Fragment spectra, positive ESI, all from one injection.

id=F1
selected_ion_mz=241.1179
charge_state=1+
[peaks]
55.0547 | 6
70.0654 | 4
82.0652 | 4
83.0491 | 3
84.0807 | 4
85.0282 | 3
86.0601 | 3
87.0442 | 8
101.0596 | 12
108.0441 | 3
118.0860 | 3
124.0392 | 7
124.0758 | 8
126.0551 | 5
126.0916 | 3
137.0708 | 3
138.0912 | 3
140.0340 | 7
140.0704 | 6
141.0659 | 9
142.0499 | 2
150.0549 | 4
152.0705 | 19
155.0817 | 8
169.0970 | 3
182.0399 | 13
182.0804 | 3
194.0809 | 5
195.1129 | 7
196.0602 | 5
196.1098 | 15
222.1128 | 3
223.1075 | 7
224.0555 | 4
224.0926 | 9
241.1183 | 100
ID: The ion is C11H17N2O4+. Confidence 0.91. tR 25 s.
Peaks: 55.0547 C4H7+ | 70.0654 C4H8N+ | 82.0652 C5H8N+ | 83.0491 C5H7O+ | 84.0807 C5H10N+ | 85.0282 C4H5O2+ | 86.0601 C4H8NO+ | 87.0442 C4H7O2+ | 101.0596 C5H9O2+ | 108.0441 C6H6NO+ | 118.0860 C5H12NO2+ | 124.0392 C6H6NO2+ | 124.0758 C7H10NO+ | 126.0551 C6H8NO2+ | 126.0916 C7H12NO+ | 137.0708 C7H9N2O+ | 138.0912 C8H12NO+ | 140.0340 C6H6NO3+ | 140.0704 C7H10NO2+ | 141.0659 C6H9N2O2+ | 142.0499 C6H8NO3+ (loss of C5H9NO) | 150.0549 C8H8NO2+ (loss of C3H9NO2) | 152.0705 C8H10NO2+ (loss of C3H7NO2) | 155.0817 C7H11N2O2+ (loss of C4H6O2) | 169.0970 C8H13N2O2+ (loss of C3H4O2) | 182.0804 C9H12NO3+ (loss of C2H5NO) | 194.0809 C10H12NO3+ (loss of CH5NO) | 195.1129 C10H15N2O2+ (loss of CH2O2) | 196.0602 C9H10NO4+ (loss of C2H7N) | 223.1075 C11H15N2O3+ (loss of H2O) | 224.0926 C11H14NO4+ (loss of NH3) | 241.1183 C11H17N2O4+ precursor

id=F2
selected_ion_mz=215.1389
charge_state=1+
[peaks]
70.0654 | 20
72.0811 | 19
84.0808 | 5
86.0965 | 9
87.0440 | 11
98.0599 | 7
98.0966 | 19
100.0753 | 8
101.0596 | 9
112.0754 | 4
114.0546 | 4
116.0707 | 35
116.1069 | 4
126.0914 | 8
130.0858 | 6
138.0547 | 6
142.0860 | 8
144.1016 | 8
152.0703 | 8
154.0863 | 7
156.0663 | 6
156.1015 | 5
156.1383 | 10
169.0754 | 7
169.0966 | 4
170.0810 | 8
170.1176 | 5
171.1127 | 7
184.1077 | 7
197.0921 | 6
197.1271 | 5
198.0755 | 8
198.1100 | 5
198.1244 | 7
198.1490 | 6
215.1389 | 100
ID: Ion C10H19N2O3+, likely [M+H]+ of C10H18N2O3; structure open. Likely class: Carboxylic acids and derivatives. Confidence 0.97. tR 25 s.
Peaks: 70.0654 C4H8N+ | 72.0811 C4H10N+ | 84.0808 C5H10N+ | 86.0965 C5H12N+ | 87.0440 C4H7O2+ | 98.0599 C5H8NO+ | 98.0966 C6H12N+ | 100.0753 C5H10NO+ | 101.0596 C5H9O2+ | 112.0754 C6H10NO+ | 114.0546 C5H8NO2+ | 116.0707 C5H10NO2+ (loss of C5H9NO) | 116.1069 C6H14NO+ (loss of C4H5NO2) | 126.0914 C7H12NO+ (loss of C3H7NO2) | 130.0858 C6H12NO2+ (loss of C4H7NO) | 138.0547 C7H8NO2+ (loss of C3H11NO) | 142.0860 C7H12NO2+ (loss of C3H7NO) | 144.1016 C7H14NO2+ (loss of C3H5NO) | 152.0703 C8H10NO2+ (loss of C2H9NO) | 154.0863 C8H12NO2+ (loss of C2H7NO) | 156.0663 C7H10NO3+ (loss of C3H9N) | 156.1015 C8H14NO2+ (loss of C2H5NO) | 156.1383 C9H18NO+ (loss of CHNO2) | 169.0966 C8H13N2O2+ (loss of C2H6O) | 170.0810 C8H12NO3+ (loss of C2H7N) | 170.1176 C9H16NO2+ (loss of CH3NO) | 171.1127 C8H15N2O2+ (loss of C2H4O) | 215.1389 C10H19N2O3+ precursor

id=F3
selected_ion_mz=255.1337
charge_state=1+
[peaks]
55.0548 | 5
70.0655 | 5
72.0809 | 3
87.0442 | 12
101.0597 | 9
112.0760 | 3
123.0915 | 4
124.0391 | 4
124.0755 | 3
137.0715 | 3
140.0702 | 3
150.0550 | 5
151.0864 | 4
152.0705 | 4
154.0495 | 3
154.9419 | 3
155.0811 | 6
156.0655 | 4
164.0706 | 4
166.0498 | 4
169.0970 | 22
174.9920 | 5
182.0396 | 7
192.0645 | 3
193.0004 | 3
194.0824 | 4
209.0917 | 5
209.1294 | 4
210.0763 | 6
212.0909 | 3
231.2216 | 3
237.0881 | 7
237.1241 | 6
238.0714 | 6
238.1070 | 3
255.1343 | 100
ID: The ion is C12H19N2O4+. Confidence 0.96. tR 25 s.
Peaks: 55.0548 C4H7+ | 70.0655 C4H8N+ | 72.0809 C4H10N+ | 87.0442 C4H7O2+ | 101.0597 C5H9O2+ | 112.0760 C6H10NO+ | 123.0915 C7H11N2+ | 124.0391 C6H6NO2+ | 124.0755 C7H10NO+ | 137.0715 C7H9N2O+ | 140.0702 C7H10NO2+ | 150.0550 C8H8NO2+ | 151.0864 C8H11N2O+ | 152.0705 C8H10NO2+ | 154.0495 C7H8NO3+ | 155.0811 C7H11N2O2+ | 156.0655 C7H10NO3+ (loss of C5H9NO) | 164.0706 C9H10NO2+ (loss of C3H9NO2) | 166.0498 C8H8NO3+ (loss of C4H11NO) | 169.0970 C8H13N2O2+ (loss of C4H6O2) | 209.0917 C10H13N2O3+ (loss of C2H6O) | 209.1294 C11H17N2O2+ (loss of CH2O2) | 210.0763 C10H12NO4+ (loss of C2H7N) | 212.0909 C10H14NO4+ (loss of C2H5N) | 237.1241 C12H17N2O3+ (loss of H2O) | 238.1070 C12H16NO4+ (loss of NH3) | 255.1343 C12H19N2O4+ precursor

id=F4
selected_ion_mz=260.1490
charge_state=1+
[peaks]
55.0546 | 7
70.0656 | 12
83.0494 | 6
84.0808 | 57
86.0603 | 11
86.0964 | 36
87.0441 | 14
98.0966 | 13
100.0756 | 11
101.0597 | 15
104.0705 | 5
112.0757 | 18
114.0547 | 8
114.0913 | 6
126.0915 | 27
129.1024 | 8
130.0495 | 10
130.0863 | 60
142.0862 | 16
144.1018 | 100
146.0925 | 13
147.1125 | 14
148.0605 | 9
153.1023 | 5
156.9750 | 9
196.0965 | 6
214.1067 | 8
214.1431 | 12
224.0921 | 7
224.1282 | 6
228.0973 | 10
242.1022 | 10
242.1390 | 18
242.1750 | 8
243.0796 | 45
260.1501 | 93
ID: Ion C12H22NO5+, likely [M+H]+ of C12H21NO5; structure open. Likely class: Carboxylic acids and derivatives. Confidence 0.93. tR 26 s.
Peaks: 55.0546 C4H7+ | 70.0656 C4H8N+ | 83.0494 C5H7O+ | 84.0808 C5H10N+ | 86.0603 C4H8NO+ | 86.0964 C5H12N+ | 87.0441 C4H7O2+ | 98.0966 C6H12N+ | 100.0756 C5H10NO+ | 101.0597 C5H9O2+ | 104.0705 C4H10NO2+ | 112.0757 C6H10NO+ | 114.0547 C5H8NO2+ | 114.0913 C6H12NO+ | 126.0915 C7H12NO+ | 130.0495 C5H8NO3+ | 130.0863 C6H12NO2+ | 142.0862 C7H12NO2+ | 144.1018 C7H14NO2+ | 148.0605 C5H10NO4+ | 196.0965 C10H14NO3+ (loss of C2H8O2) | 214.1067 C10H16NO4+ (loss of C2H6O) | 214.1431 C11H20NO3+ (loss of CH2O2) | 224.1282 C12H18NO3+ (loss of 2 H2O) | 242.1390 C12H20NO4+ (loss of H2O) | 260.1501 C12H22NO5+ precursor

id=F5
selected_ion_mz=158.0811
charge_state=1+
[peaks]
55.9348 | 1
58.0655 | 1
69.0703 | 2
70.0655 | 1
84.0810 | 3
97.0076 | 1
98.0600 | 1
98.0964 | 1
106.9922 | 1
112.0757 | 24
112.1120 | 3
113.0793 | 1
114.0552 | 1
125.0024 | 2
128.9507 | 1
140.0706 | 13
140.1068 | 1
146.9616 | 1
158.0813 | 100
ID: Ion C7H12NO3+, likely [M+H]+ of C7H11NO3; structure open. Confidence 0.83. tR 27 s.
Peaks: 69.0703 C5H9+ (loss of C2H3NO3) | 70.0655 C4H8N+ (loss of C3H4O3) | 84.0810 C5H10N+ (loss of C2H2O3) | 98.0600 C5H8NO+ (loss of C2H4O2) | 112.0757 C6H10NO+ (loss of CH2O2) | 114.0552 C5H8NO2+ (loss of C2H4O) | 140.0706 C7H10NO2+ (loss of H2O) | 158.0813 C7H12NO3+ precursor

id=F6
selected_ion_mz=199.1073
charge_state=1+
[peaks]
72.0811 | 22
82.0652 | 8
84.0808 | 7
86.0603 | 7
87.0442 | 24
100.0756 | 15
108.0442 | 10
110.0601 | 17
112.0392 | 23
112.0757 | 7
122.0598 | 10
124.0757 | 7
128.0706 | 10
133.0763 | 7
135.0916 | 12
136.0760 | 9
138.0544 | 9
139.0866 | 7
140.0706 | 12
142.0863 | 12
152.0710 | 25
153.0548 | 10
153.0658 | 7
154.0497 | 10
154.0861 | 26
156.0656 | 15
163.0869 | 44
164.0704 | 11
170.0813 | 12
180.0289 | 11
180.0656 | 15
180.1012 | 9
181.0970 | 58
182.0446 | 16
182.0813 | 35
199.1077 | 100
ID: The ion is C9H15N2O3+. Confidence 0.99. tR 28 s.
Peaks: 72.0811 C4H10N+ | 82.0652 C5H8N+ | 84.0808 C5H10N+ | 86.0603 C4H8NO+ | 87.0442 C4H7O2+ | 100.0756 C5H10NO+ (loss of C4H5NO2) | 108.0442 C6H6NO+ (loss of C3H9NO2) | 110.0601 C6H8NO+ (loss of C3H7NO2) | 112.0392 C5H6NO2+ (loss of C4H9NO) | 112.0757 C6H10NO+ (loss of C3H5NO2) | 122.0598 C7H8NO+ (loss of C2H7NO2) | 124.0757 C7H10NO+ (loss of C2H5NO2) | 128.0706 C6H10NO2+ (loss of C3H5NO) | 133.0763 C8H9N2+ (loss of CH6O3) | 135.0916 C8H11N2+ (loss of CH2O2 + H2O) | 136.0760 C8H10NO+ (loss of CH5NO2) | 138.0544 C7H8NO2+ (loss of C2H7NO) | 139.0866 C7H11N2O+ (loss of C2H4O2) | 140.0706 C7H10NO2+ (loss of C2H5NO) | 142.0863 C7H12NO2+ (loss of C2H3NO) | 152.0710 C8H10NO2+ (loss of CH5NO) | 153.0548 C8H9O3+ (loss of CH6N2) | 153.0658 C7H9N2O2+ (loss of C2H6O) | 154.0497 C7H8NO3+ (loss of C2H7N) | 154.0861 C8H12NO2+ (loss of CH3NO) | 156.0656 C7H10NO3+ (loss of C2H5N) | 163.0869 C9H11N2O+ (loss of 2 H2O) | 164.0704 C9H10NO2+ (loss of H2O + NH3) | 170.0813 C8H12NO3+ (loss of CH3N) | 181.0970 C9H13N2O2+ (loss of H2O) | 182.0813 C9H12NO3+ (loss of NH3) | 199.1077 C9H15N2O3+ precursor

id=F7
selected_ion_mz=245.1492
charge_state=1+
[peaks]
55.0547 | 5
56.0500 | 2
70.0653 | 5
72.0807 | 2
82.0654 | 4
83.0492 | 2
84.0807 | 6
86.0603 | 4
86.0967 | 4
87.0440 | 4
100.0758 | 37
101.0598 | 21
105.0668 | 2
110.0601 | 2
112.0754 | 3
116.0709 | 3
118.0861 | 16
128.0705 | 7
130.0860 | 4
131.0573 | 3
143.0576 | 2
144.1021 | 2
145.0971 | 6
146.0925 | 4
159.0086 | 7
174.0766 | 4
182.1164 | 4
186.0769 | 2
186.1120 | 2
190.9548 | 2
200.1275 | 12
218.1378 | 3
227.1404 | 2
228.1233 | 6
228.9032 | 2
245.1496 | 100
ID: The ion is C11H21N2O4+. Likely class: Carboxylic acids and derivatives. Confidence 1.00. tR 29 s.
Peaks: 55.0547 C4H7+ | 56.0500 C3H6N+ | 70.0653 C4H8N+ | 72.0807 C4H10N+ | 82.0654 C5H8N+ | 83.0492 C5H7O+ | 84.0807 C5H10N+ | 86.0603 C4H8NO+ | 86.0967 C5H12N+ | 87.0440 C4H7O2+ | 100.0758 C5H10NO+ | 101.0598 C5H9O2+ | 105.0668 C3H9N2O2+ | 110.0601 C6H8NO+ | 112.0754 C6H10NO+ | 116.0709 C5H10NO2+ | 118.0861 C5H12NO2+ | 128.0705 C6H10NO2+ | 130.0860 C6H12NO2+ | 144.1021 C7H14NO2+ | 145.0971 C6H13N2O2+ | 174.0766 C7H12NO4+ (loss of C4H9N) | 186.0769 C8H12NO4+ (loss of C3H9N) | 186.1120 C9H16NO3+ (loss of C2H5NO) | 200.1275 C10H18NO3+ (loss of CH3NO) | 218.1378 C10H20NO4+ (loss of HCN) | 228.1233 C11H18NO4+ (loss of NH3) | 245.1496 C11H21N2O4+ precursor

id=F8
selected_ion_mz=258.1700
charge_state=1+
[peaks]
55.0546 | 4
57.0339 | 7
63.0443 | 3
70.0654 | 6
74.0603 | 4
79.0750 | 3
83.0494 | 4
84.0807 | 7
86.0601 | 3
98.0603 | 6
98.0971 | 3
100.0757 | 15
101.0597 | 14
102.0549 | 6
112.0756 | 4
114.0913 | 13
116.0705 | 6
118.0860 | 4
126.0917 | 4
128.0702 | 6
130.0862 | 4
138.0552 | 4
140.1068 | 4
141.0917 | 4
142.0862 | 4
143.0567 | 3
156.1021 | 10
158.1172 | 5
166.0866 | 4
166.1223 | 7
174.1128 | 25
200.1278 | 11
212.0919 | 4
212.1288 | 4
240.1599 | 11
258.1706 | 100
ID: The ion is C13H24NO4+. Confidence 0.98. tR 29 s.
Peaks: 55.0546 C4H7+ | 57.0339 C3H5O+ | 63.0443 C2H7O2+ | 70.0654 C4H8N+ | 74.0603 C3H8NO+ | 83.0494 C5H7O+ | 84.0807 C5H10N+ | 86.0601 C4H8NO+ | 98.0603 C5H8NO+ | 98.0971 C6H12N+ | 100.0757 C5H10NO+ | 101.0597 C5H9O2+ | 102.0549 C4H8NO2+ | 112.0756 C6H10NO+ | 114.0913 C6H12NO+ | 116.0705 C5H10NO2+ | 118.0860 C5H12NO2+ | 126.0917 C7H12NO+ | 128.0702 C6H10NO2+ | 130.0862 C6H12NO2+ | 138.0552 C7H8NO2+ | 140.1068 C8H14NO+ | 141.0917 C8H13O2+ | 142.0862 C7H12NO2+ | 156.1021 C8H14NO2+ | 158.1172 C8H16NO2+ | 166.1223 C10H16NO+ (loss of C3H8O3) | 174.1128 C8H16NO3+ (loss of C5H8O) | 200.1278 C10H18NO3+ (loss of C3H6O) | 212.1288 C11H18NO3+ (loss of C2H6O) | 240.1599 C13H22NO3+ (loss of H2O) | 258.1706 C13H24NO4+ precursor

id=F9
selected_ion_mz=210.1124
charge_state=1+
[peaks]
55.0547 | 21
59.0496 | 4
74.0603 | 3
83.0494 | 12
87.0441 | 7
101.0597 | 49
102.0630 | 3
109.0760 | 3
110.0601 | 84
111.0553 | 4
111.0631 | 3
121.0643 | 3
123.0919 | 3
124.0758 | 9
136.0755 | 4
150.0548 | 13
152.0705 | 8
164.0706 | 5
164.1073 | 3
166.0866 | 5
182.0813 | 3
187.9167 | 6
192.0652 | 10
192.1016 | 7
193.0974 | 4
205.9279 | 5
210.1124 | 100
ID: The ion is C11H16NO3+. Confidence 0.99. tR 29 s.
Peaks: 55.0547 C4H7+ | 59.0496 C3H7O+ | 83.0494 C5H7O+ | 87.0441 C4H7O2+ | 101.0597 C5H9O2+ | 110.0601 C6H8NO+ | 124.0758 C7H10NO+ (loss of C4H6O2) | 136.0755 C8H10NO+ (loss of C3H6O2) | 150.0548 C8H8NO2+ (loss of C3H8O) | 152.0705 C8H10NO2+ (loss of C3H6O) | 164.0706 C9H10NO2+ (loss of C2H6O) | 164.1073 C10H14NO+ (loss of CH2O2) | 166.0866 C9H12NO2+ (loss of C2H4O) | 192.1016 C11H14NO2+ (loss of H2O) | 210.1124 C11H16NO3+ precursor
Candidates for C11H15NO3 [M+H]+, with the chance of each: 5-(4-methyl-2-oxo-1-pyridinyl)pentanoic acid, Cc1ccn(CCCCC(=O)O)c(=O)c1 (6%) | 5-(3-methyl-2-oxo-1-pyridinyl)pentanoic acid, Cc1cccn(CCCCC(=O)O)c1=O (4%) | other (90%)

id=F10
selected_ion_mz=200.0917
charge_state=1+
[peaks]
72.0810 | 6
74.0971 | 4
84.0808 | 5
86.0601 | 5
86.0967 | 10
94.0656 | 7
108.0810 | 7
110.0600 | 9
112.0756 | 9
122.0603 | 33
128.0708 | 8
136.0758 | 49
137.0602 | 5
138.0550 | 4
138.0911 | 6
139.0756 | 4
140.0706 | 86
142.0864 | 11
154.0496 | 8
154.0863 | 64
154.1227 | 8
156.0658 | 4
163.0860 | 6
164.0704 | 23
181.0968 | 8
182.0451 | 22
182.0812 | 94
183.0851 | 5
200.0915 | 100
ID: The ion is C9H14NO4+. Confidence 1.00. tR 29 s.
Peaks: 72.0810 C4H10N+ | 84.0808 C5H10N+ | 86.0601 C4H8NO+ | 86.0967 C5H12N+ | 94.0656 C6H8N+ | 108.0810 C7H10N+ (loss of C2H4O4) | 110.0600 C6H8NO+ (loss of C3H6O3) | 112.0756 C6H10NO+ (loss of C3H4O3) | 122.0603 C7H8NO+ (loss of C2H6O3) | 128.0708 C6H10NO2+ (loss of C3H4O2) | 136.0758 C8H10NO+ (loss of CH2O2 + H2O) | 137.0602 C8H9O2+ (loss of CH5NO2) | 138.0550 C7H8NO2+ (loss of C2H6O2) | 138.0911 C8H12NO+ (loss of CH2O3) | 139.0756 C8H11O2+ (loss of CH3NO2) | 140.0706 C7H10NO2+ (loss of C2H4O2) | 142.0864 C7H12NO2+ (loss of C2H2O2) | 154.0496 C7H8NO3+ (loss of C2H6O) | 154.0863 C8H12NO2+ (loss of CH2O2) | 156.0658 C7H10NO3+ (loss of C2H4O) | 164.0704 C9H10NO2+ (loss of 2 H2O) | 182.0812 C9H12NO3+ (loss of H2O) | 200.0915 C9H14NO4+ precursor

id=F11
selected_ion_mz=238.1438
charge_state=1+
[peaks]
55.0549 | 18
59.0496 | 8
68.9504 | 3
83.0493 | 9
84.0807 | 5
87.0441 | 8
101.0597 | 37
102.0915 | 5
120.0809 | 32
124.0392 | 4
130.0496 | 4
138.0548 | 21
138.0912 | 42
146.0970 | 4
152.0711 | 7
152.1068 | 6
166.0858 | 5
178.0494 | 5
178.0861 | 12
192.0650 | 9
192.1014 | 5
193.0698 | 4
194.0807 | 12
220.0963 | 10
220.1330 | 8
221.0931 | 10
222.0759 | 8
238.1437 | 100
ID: The ion is C13H20NO3+. Confidence 0.98. tR 30 s.
Peaks: 55.0549 C4H7+ | 59.0496 C3H7O+ | 83.0493 C5H7O+ | 84.0807 C5H10N+ | 87.0441 C4H7O2+ | 101.0597 C5H9O2+ | 102.0915 C5H12NO+ | 120.0809 C8H10N+ | 124.0392 C6H6NO2+ | 130.0496 C5H8NO3+ | 138.0548 C7H8NO2+ | 138.0912 C8H12NO+ | 146.0970 C10H12N+ (loss of C3H8O3) | 152.0711 C8H10NO2+ (loss of C5H10O) | 152.1068 C9H14NO+ (loss of C4H6O2) | 166.0858 C9H12NO2+ (loss of C4H8O) | 178.0861 C10H12NO2+ (loss of C3H8O) | 192.1014 C11H14NO2+ (loss of C2H6O) | 194.0807 C10H12NO3+ (loss of C3H8) | 220.1330 C13H18NO2+ (loss of H2O) | 238.1437 C13H20NO3+ precursor
Candidates for C13H19NO3 [M+H]+, with the chance of each: 7-Angelylretronecine, CC=C(C)C(=O)OC1CCN2CC=C(CO)C12 (7%) | CC=C(C)C(=O)OCC1=CCC2CCC(O)N12 (4%) | other (89%)

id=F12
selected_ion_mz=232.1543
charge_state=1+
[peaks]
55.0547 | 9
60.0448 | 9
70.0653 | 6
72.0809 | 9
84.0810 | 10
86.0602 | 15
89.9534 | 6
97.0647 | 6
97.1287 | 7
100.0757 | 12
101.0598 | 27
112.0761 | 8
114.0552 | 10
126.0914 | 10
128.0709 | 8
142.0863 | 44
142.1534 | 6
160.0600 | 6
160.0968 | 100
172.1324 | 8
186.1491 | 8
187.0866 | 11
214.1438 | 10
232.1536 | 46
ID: The ion is C11H22NO4+. Confidence 0.99. tR 30 s.
Peaks: 55.0547 C4H7+ | 60.0448 C2H6NO+ | 70.0653 C4H8N+ | 72.0809 C4H10N+ | 84.0810 C5H10N+ | 86.0602 C4H8NO+ | 97.0647 C6H9O+ | 100.0757 C5H10NO+ | 101.0598 C5H9O2+ | 112.0761 C6H10NO+ | 114.0552 C5H8NO2+ | 126.0914 C7H12NO+ | 128.0709 C6H10NO2+ | 142.0863 C7H12NO2+ (loss of C4H10O2) | 160.0600 C6H10NO4+ (loss of C5H12) | 160.0968 C7H14NO3+ (loss of C4H8O) | 172.1324 C9H18NO2+ (loss of C2H4O2) | 186.1491 C10H20NO2+ (loss of CH2O2) | 214.1438 C11H20NO3+ (loss of H2O) | 232.1536 C11H22NO4+ precursor

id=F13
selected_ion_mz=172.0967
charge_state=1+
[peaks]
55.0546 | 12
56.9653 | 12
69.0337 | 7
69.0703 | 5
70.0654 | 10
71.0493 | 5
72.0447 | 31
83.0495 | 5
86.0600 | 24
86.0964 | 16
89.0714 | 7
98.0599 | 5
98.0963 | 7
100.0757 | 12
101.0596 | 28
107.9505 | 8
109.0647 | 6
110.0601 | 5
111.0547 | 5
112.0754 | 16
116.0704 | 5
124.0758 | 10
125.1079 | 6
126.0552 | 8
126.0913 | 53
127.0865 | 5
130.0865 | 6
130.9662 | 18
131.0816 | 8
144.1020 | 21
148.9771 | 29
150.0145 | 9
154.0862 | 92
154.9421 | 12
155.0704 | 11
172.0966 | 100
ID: Ion C8H14NO3+, likely [M+H]+ of C8H13NO3; structure open. Confidence 0.83. tR 31 s.
Peaks: 55.0546 C4H7+ | 69.0337 C4H5O+ | 69.0703 C5H9+ | 70.0654 C4H8N+ | 71.0493 C4H7O+ | 72.0447 C3H6NO+ | 83.0495 C5H7O+ (loss of C3H7NO2) | 86.0600 C4H8NO+ (loss of C4H6O2) | 86.0964 C5H12N+ (loss of C3H2O3) | 98.0599 C5H8NO+ (loss of C3H6O2) | 98.0963 C6H12N+ (loss of C2H2O3) | 100.0757 C5H10NO+ (loss of C3H4O2) | 101.0596 C5H9O2+ (loss of C3H5NO) | 109.0647 C7H9O+ (loss of CH5NO2) | 110.0601 C6H8NO+ (loss of C2H6O2) | 112.0754 C6H10NO+ (loss of C2H4O2) | 116.0704 C5H10NO2+ (loss of C3H4O) | 124.0758 C7H10NO+ (loss of CH4O2) | 126.0552 C6H8NO2+ (loss of C2H6O) | 126.0913 C7H12NO+ (loss of CH2O2) | 130.0865 C6H12NO2+ (loss of C2H2O) | 144.1020 C7H14NO2+ (loss of CO) | 154.0862 C8H12NO2+ (loss of H2O) | 155.0704 C8H11O3+ (loss of NH3) | 172.0966 C8H14NO3+ precursor

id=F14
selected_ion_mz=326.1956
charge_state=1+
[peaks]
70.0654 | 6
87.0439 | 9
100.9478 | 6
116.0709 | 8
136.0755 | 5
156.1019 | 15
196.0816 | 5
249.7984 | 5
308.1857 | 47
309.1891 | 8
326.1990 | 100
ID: No confident match or formula. tR 32 s.

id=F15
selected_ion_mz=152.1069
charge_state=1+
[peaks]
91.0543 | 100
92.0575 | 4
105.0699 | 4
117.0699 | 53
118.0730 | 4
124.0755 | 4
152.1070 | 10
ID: The ion is C9H14NO+. Likely class: Benzene and substituted derivatives. Confidence 1.00. tR 35 s.
Peaks: 91.0543 C7H7+ (loss of C2H7NO) | 117.0699 C9H9+ (loss of H2O + NH3) | 152.1070 C9H14NO+ precursor

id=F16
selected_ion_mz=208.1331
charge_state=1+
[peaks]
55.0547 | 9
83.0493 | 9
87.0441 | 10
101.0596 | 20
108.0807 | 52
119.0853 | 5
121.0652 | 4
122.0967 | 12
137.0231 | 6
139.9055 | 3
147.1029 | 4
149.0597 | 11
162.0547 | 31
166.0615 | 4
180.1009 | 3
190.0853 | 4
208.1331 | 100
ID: The ion is C12H18NO2+. Confidence 1.00. tR 36 s.
Peaks: 55.0547 C4H7+ | 83.0493 C5H7O+ | 87.0441 C4H7O2+ | 101.0596 C5H9O2+ | 108.0807 C7H10N+ | 119.0853 C9H11+ (loss of C3H7NO2) | 121.0652 C8H9O+ (loss of C4H9NO) | 122.0967 C8H12N+ (loss of C4H6O2) | 149.0597 C9H9O2+ (loss of C3H9N) | 208.1331 C12H18NO2+ precursor

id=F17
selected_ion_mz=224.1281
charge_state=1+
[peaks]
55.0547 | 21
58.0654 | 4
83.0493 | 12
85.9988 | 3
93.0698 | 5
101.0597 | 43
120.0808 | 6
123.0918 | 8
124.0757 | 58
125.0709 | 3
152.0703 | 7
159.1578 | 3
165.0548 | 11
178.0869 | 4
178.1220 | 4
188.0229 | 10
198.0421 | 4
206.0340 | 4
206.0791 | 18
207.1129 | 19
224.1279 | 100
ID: The ion is C12H18NO3+. Confidence 0.95. tR 37 s.
Peaks: 55.0547 C4H7+ | 58.0654 C3H8N+ | 83.0493 C5H7O+ | 93.0698 C7H9+ | 101.0597 C5H9O2+ | 120.0808 C8H10N+ | 124.0757 C7H10NO+ | 152.0703 C8H10NO2+ (loss of C4H8O) | 165.0548 C9H9O3+ (loss of C3H9N) | 178.0869 C10H12NO2+ (loss of C2H6O) | 178.1220 C11H16NO+ (loss of CH2O2) | 224.1279 C12H18NO3+ precursor

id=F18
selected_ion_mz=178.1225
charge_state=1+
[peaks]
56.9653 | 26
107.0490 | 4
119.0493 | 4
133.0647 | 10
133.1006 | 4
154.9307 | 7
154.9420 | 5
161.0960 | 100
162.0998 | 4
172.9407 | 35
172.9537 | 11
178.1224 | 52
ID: The ion is C11H16NO+. Confidence 1.00. tR 37 s.
Peaks: 119.0493 C8H7O+ (loss of C3H9N) | 133.0647 C9H9O+ (loss of C2H7N) | 161.0960 C11H13O+ (loss of NH3) | 178.1224 C11H16NO+ precursor

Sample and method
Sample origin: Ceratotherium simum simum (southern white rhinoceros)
Mass spectrometer: Q Exactive
Method: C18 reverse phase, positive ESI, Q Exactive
Material: feces
Sex: female
Setting: zoo
Extract: methanol-water (1:1)
Latitude and longitude as deposited: 32.88 N, 117.23 W
Health: healthy
Data set: SD Zoo - Rhino fecal samples 2019
Repository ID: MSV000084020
